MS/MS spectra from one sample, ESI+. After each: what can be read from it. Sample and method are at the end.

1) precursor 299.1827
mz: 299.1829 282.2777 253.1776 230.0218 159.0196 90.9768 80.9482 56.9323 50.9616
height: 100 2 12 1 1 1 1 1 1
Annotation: Ion C14H28NaO5+, likely [M+Na]+ of C14H28O5; structure open. This ion alone may not settle the call. Confidence 0.91. Observed at 147 s.
Peaks: 253.1776 = C13H26NaO3+ (loss of CH2O2); 299.1829 = precursor

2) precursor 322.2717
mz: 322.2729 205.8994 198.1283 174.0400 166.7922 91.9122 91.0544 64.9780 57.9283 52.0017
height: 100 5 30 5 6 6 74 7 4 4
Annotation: Composition C18H37NNaO2+; not identified further. This ion alone may not settle the call. Confidence 0.92. Observed at 151 s.
Peaks: 91.0544 = C7H7+; 322.2729 = precursor

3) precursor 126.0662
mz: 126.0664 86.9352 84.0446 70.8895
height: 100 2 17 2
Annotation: Ion C5H8N3O+, likely [M+H]+ of C5H7N3O; structure open. Confidence 0.96. Observed at 165 s.
Ranked candidates for C5H7N3O [M+H]+: 2-amino-4-hydroxy-6-methylpyrimidine, Cc1cc(O)nc(N)n1 41%; not listed 59%
Peaks: 84.0446 = C4H6NO+ (loss of CH2N2); 126.0664 = precursor

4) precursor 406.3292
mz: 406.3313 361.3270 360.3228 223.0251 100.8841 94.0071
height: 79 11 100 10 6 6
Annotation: Composition C23H45NNaO3+; not identified further. This ion alone may not settle the call. Confidence 0.98. Observed at 170 s.
Peaks: 360.3228 = C22H43NNaO+ (loss of CH2O2); 406.3313 = precursor

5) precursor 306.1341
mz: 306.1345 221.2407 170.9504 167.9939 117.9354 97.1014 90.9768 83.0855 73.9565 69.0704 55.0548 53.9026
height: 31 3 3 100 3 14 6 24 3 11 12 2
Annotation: Ion formula probably C17H24NS2+. Confidence 0.51. Observed at 613 s.
Peaks: 55.0548 = C4H7+; 69.0704 = C5H9+; 83.0855 = C6H11+; 97.1014 = C7H13+; 167.9939 = C7H6NS2+; 306.1345 = precursor

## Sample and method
Acquired on: Q Exactive
Run type: blank
Project: ONR Primary - Rat - fecal
Accession: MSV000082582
